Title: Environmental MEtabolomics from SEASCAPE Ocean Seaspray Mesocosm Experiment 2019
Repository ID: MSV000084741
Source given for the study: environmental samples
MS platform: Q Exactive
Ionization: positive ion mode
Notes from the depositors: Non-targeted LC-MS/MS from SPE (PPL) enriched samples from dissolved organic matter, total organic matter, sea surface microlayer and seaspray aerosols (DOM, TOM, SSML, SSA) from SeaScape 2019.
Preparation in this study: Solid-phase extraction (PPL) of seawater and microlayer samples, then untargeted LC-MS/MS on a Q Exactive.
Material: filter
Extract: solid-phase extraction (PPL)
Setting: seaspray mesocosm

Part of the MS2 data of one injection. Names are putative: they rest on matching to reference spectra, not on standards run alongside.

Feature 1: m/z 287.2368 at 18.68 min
intense (> 40 %): 287.237 [C20H31O+ (precursor)] | moderate (10–40 %): 269.226 [C20H29+ (loss of H2O)]	205.159 [C14H21O+ (loss of C6H10)] | faint (≤ 10 %): 259.242 [C19H31+ (loss of CO)]	229.195 [C17H25+ (loss of C3H6O)]	213.164 [C16H21+ (loss of C4H10O)]	203.143 [C14H19O+ (loss of C6H12)]	189.163 [C14H21+ (loss of C6H10O)]	175.148 [C13H19+]	173.132 [C13H17+]	161.132 [C12H17+]	159.117 [C12H15+]	149.096 [C10H13O+]	147.117 [C11H15+]	135.080 [C9H11O+]	133.101 [C10H13+]	123.117 [C9H15+]	121.101 [C9H13+]	109.101 [C8H13+]	107.085 [C8H11+]	95.085 [C7H11+]	81.070 [C6H9+]
Assignment: Ion formula C20H31O+; adduct and structure open.

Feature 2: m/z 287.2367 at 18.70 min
intense (> 40 %): 287.237 [C20H31O+ (precursor)] | moderate (10–40 %): 269.226 [C20H29+ (loss of H2O)]	205.158 [C14H21O+ (loss of C6H10)] | faint (≤ 10 %): 269.190	259.242 [C19H31+ (loss of CO)]	213.164 [C16H21+ (loss of C4H10O)]	203.143 [C14H19O+ (loss of C6H12)]	177.067	175.148 [C13H19+]	173.133 [C13H17+]	161.132 [C12H17+]	149.096 [C10H13O+]	147.116 [C11H15+]	145.101 [C11H13+]	135.080 [C9H11O+]	133.101 [C10H13+]	123.117 [C9H15+]	121.101 [C9H13+]	109.101 [C8H13+]	107.085 [C8H11+]	95.085 [C7H11+]	81.070 [C6H9+]
Assignment: Ion formula C20H31O+; adduct and structure open.

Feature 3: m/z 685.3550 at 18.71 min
intense (> 40 %): 685.355 [C36H54NaO11+ (precursor)]	641.365 [C35H54NaO9+ (loss of CO2)]	343.188 [C19H28NaO4+] | faint (≤ 10 %): 623.350	393.151 [C18H26NaO8+]	373.198 [C20H30NaO5+]	365.155	349.160	186.221
Assignment: Ion C36H54NaO11+, likely [M+Na]+ of C36H54O11; structure open.

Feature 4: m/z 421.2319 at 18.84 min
intense (> 40 %): 321.144 [C12H27NaO6P+]	221.055 [C6H15NaO5P+]	146.982 [C2H5NaO4P+] | moderate (10–40 %): 421.233 [C18H39NaO7P+ (precursor)]	322.147	203.044 [C6H13NaO4P+] | faint (≤ 10 %): 141.089 [C6H14NaO2+]
Assignment: Ion C18H39NaO7P+, likely [M+Na]+ of C18H39O7P; structure open. Likely class: Organic phosphoric acids and derivatives.
Ranked candidates for C18H39O7P [M+Na]+: Tri(butoxyethyl)phosphate, CCCCOCCOP(=O)(OCCOCCCC)OCCOCCCC, p=0.17; not listed, p=0.83

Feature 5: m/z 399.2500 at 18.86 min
intense (> 40 %): 199.073 [C6H16O5P+]	143.010 [C2H8O5P+]	101.096 [C6H13O+]	98.984 [H4O4P+]	83.085 [C6H11+]	57.070 [C4H9+] | moderate (10–40 %): 125.000 [C2H6O4P+]	55.054 [C4H7+] | faint (≤ 10 %): 299.162	243.099 [C8H20O6P+]	200.076	142.122	116.995	102.099	84.088	59.049 [C3H7O+]	58.073
Assignment: Putatively Tri(butoxyethyl)phosphate (C18H39O7P, [M+H]+): O(CCOCCCC)P(=O)(OCCOCCCC)OCCOCCCC. (Organic phosphoric acids and derivatives)
